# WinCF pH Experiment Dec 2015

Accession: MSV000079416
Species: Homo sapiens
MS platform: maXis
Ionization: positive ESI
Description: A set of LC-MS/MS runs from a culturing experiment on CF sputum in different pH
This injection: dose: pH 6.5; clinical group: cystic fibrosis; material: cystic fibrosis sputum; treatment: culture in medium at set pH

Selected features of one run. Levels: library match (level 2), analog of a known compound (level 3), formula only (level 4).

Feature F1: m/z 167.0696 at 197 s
164.0242:6 145.0760:6 144.0673:6 143.0622:10 122.0834:8 121.0664:9 108.0544:8 108.0279:10 107.0744:6 107.0497:100[C7H7O+ (loss of C2H4O2)] 106.9850:8 103.0530:32[C8H7+ (loss of CH2O2 + H2O)] 98.9741:8 90.9051:7
Call: Ion C9H11O3+, likely [M+H]+ of C9H10O3; structure open.
Structure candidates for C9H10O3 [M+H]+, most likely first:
3-(2-hydroxyphenyl)propanoate, O=C(O)CCc1ccccc1O, p=19%
3-(4-hydroxyphenyl)propionic acid, O=C(O)CCc1ccc(O)cc1, p=4%
not listed, p=77%

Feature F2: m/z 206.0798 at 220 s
170.0607:7 146.0608:13 143.0716:29[C10H9N+•] 142.0659:10 133.0842:7 132.0786:11 131.0702:17 130.0647:100[C9H8N+ (loss of C2H4O3)] 130.0119:7 128.0543:9 119.0678:9 118.0652:67[C8H8N+ (loss of C3H4O3)] 117.0579:19[C8H7N+•] 115.0549:38[C9H7+ (loss of C2H5NO3)]
Call: C11H11NO3, [M+H]+: Indolelactic acid or an isomer (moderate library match). O=C(O)C(O)Cc1c[nH]c2ccccc12. Class: Organoheterocyclic compounds > Indoles and derivatives.

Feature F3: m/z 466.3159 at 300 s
413.2842:40 412.2837:100[C26H38NO3+ (loss of 3 H2O)] 338.2544:44 337.2518:92[C24H33O+] 319.2417:56[C24H31+] 241.1931:26[C18H25+] 241.1552:31 228.1434:27 227.1778:43[C17H23+] 227.1437:44[C16H19O+] 213.1618:67[C16H21+] 211.1459:41[C16H19+] 159.1137:30 158.0807:54[C7H12NO3+]
Call: Formula C26H43NO6, ion [M+H]+. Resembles glycocholic acid (CC(CCC(=O)NCC(=O)O)C1CCC2C3C(O)CC4CC(O)CCC4(C)C3CC(O)C12C) but not peak for peak; possibly an isomer. Alternative with the same formula: glycohyocholic acid (CC(CCC(=O)NCC(=O)O)C1CCC2C3C(O)C(O)C4CC(O)CCC4(C)C3CCC12C). Belongs to Steroids and steroid derivatives.

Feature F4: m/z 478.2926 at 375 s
339.2826:15 338.2773:34 337.2716:100[C21H37O3+] 263.2369:11[C18H31O+] 161.1355:8 147.1184:14 137.1324:16[C10H17+] 137.0940:11 135.1154:22[C10H15+] 123.1168:18[C9H15+] 119.0855:10[C9H11+] 109.1021:12 107.0850:11[C8H11+] 95.0852:20[C7H11+]
Call: [M+H]+ of LPE 18:2, C23H44NO7P (rule-based lipid annotation).

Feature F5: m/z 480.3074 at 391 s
434.2349:5 340.2928:32 339.2867:100[C21H39O3+] 309.2973:5 308.2972:6 265.2494:10 247.2386:6 153.1270:6[C10H17O+] 149.1328:7[C11H17+] 135.1159:10[C10H15+] 121.1042:11 111.0801:5[C7H11O+] 109.1010:9[C8H13+] 107.0865:6
Call: [M+H]+ of LPE 18:1, C23H46NO7P (rule-based lipid annotation).

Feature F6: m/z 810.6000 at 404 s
766.3017:8 735.3481:10 656.3243:9 622.0363:10 594.0582:8 552.5179:13 544.3380:13[C28H51NO7P+] 424.8256:9 421.2398:9 207.9943:12 204.0895:8 192.9350:9 184.0718:100[C5H15NO4P+] 124.9978:8
Call: PC 38:4, C46H84NO8P, [M+H]+; phosphatidylcholine by its class-specific fragments.

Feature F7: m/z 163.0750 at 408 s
151.0430:11 146.0724:24[C10H10O+•] 145.0977:15 145.0706:9 144.0579:7 134.0640:20 131.0476:10[C9H7O+ (loss of CH4O)] 128.0623:9 124.0904:11 121.0643:15[C8H9O+ (loss of C2H2O)] 106.0373:13 105.0330:100[C7H5O+ (loss of C3H6O)] 103.0254:10 68.9151:9
Call: Ion C10H11O2+, likely [M+H]+ of C10H10O2; structure open.
Structure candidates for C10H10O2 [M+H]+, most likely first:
Benzoylacetone, CC(=O)CC(=O)c1ccccc1, p=36%
Allyl benzoate, C=CCOC(=O)c1ccccc1, p=12%
1-(7-methoxycyclohepta-1,3,4,6-tetraen-1-yl)ethanone, COC1=CC=C=CC=C1C(C)=O, p=8%
not listed, p=44%

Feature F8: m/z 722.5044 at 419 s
416.1955:14[C20H33O7P+•] 343.2228:15[C15H36O6P+] 335.2545:22[C21H35O3+] 307.1767:15[C17H25NO4+•] 292.2278:19[C18H30NO2+] 291.2285:50 273.2181:20 211.1295:14 184.0740:100[C12H10NO+] 177.1099:29 165.0903:20[C10H13O2+] 134.0890:16 133.0850:54 127.1491:16
Call: Level 4: C41H73NO7P+.

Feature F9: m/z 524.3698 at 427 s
341.3076:7 327.1051:5 321.2026:5 301.1416:4[C11H26O7P+] 282.9777:5 282.2825:5 225.1113:5[C12H17O4+] 189.0337:5 186.0847:5 185.0754:16 184.0728:100[C5H15NO4P+] 163.1548:4 150.0016:5 124.9987:11[C2H6O4P+]
Call: lysophosphatidylcholine; LPC 18:0; C26H54NO7P; [M+H]+. Branching and the place of the chain on the backbone are not determined.

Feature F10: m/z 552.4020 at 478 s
552.4069:14[C28H59NO7P+ precursor] 550.3474:17 478.3313:22 370.3320:15[C22H44NO3+] 354.2594:11 352.2269:11 336.1810:11 331.2180:10 311.1861:11 224.0956:11 194.1628:14 184.0726:100[C5H15NO4P+] 112.0452:12 104.1077:21[C5H14NO+]
Call: Lipid: LPC 20:0 (C28H58NO7P, [M+H]+). The spectrum gives chain length, not branching or attachment site.

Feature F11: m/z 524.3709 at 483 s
449.3222:9 384.3499:34 383.3526:100[C24H47O3+] 352.3596:19 308.3073:10 270.3183:8 241.0792:8 184.0795:13 174.1246:9 166.1186:9 162.0521:9 134.0502:11 109.0987:17 95.0895:15
Call: [M+H]+ of LPE 21:0, C26H54NO7P (rule-based lipid annotation).

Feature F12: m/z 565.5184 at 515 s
529.5013:13 266.2536:20 265.2517:100[C18H33O+] 247.2405:50[C18H31+] 209.1906:12[C14H25O+] 177.1630:10[C13H21+] 163.1473:14[C12H19+] 149.1304:24 139.1104:17[C9H15O+] 135.1163:31[C10H15+] 125.0957:14[C8H13O+] 121.1013:18[C9H13+] 111.0797:10[C7H11O+] 109.1014:23[C8H13+]
Call: Ion formula C36H69O4+; adduct and structure open. Likely class: Fatty Acyls.

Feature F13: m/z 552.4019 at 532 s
550.6281:6 550.4673:6 550.4058:5 515.3928:5 431.3070:6 413.3835:8 412.3869:37 411.3815:100[C26H51O3+] 380.3880:27[C25H50NO+] 216.0614:8[C5H15NO6P+] 198.0544:9 155.0090:11[C3H8O5P+] 98.9873:8 95.0857:6[C7H11+]
Call: [M+H]+ of LPE 23:0, C28H58NO7P (rule-based lipid annotation).

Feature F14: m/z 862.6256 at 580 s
846.6202:4 844.6143:12[C46H86NO12+ (loss of H2O)] 682.5616:5[C40H76NO7+] 604.5453:4 603.5374:9 522.5123:8 521.5119:33 520.5081:100[C34H66NO2+] 503.5011:11 502.4979:24[C34H64NO+] 441.2986:4 282.2791:7[C18H36NO+] 265.2718:8 264.2672:43[C18H34N+]
Call: Hex2Cer 18:1;O2/16:0, C46H87NO13, [M+H]+ (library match). Compound class: dihexosylceramide.

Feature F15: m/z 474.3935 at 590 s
472.3820:12 441.2179:12 429.3523:9 415.3578:11[C28H47O2+ (loss of C2H5NO)] 231.1280:12 208.1313:14[C12H18NO2+] 196.1064:10 175.1491:12 166.0852:85[C9H12NO2+] 151.0751:10[C9H11O2+] 131.0521:9 120.0799:100[C8H10N+] 109.1029:10 97.0965:10
Call: Ion formula C30H52NO3+; adduct and structure open. Likely class: Carboxylic acids and derivatives.

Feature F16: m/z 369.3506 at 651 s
273.2541:21 203.1763:20 175.1458:37 161.1313:76[C12H17+] 148.1185:25 147.1161:100[C11H15+] 135.1171:25[C10H15+] 133.1002:45[C10H13+] 123.1156:37[C9H15+] 121.1021:29 119.0841:39[C9H11+] 109.1014:48[C8H13+] 107.0868:42 95.0862:37[C7H11+]
Call: Ion formula C27H45+; adduct and structure open. Likely class: Steroids and steroid derivatives.

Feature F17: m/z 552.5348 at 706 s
550.6280:10 550.5917:10 495.5591:6 355.0756:6 283.2848:9 282.2773:21[C18H36NO+] 279.2939:10 278.2809:12 265.2701:40 264.2685:100[C18H34N+] 253.2724:8 252.2656:13 251.2610:6 250.2518:6[C17H32N+]
Call: ceramide; Cer 18:1;O2/17:0; C35H69NO3; [M+H]+.

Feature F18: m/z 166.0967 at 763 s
135.0784:5 126.0665:6[C5H8N3O+ (loss of C3H4)] 125.0891:12 124.0864:100[C6H10N3+ (loss of C2H2O)] 123.0793:8 122.9722:4 122.0811:7 110.0182:4 108.0670:7 108.0402:6 107.0607:18[C6H7N2+ (loss of C2H5NO)] 100.8677:4 95.0584:5 93.0669:5
Call: Ion C8H12N3O+, likely [M+H]+ of C8H11N3O; structure open.
Structure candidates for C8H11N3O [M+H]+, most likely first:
N-(4,6-dimethylpyrimidin-2-yl)acetamide, CC(=O)Nc1nc(C)cc(C)n1, p=15%
not listed, p=85%

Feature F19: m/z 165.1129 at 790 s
162.0928:11 148.0886:14 146.0716:7 136.1158:7 125.0829:10 124.0871:100[C6H10N3+ (loss of C2H3N)] 123.1026:7 123.0804:15 122.0726:7 109.0760:18[C6H9N2+ (loss of C2H4N2)] 107.0614:59 105.0449:6[C6H5N2+ (loss of C2H8N2)] 104.0497:11[C7H6N+ (loss of CH7N3)] 96.0165:10
Call: Ion formula C8H13N4+; adduct and structure open.
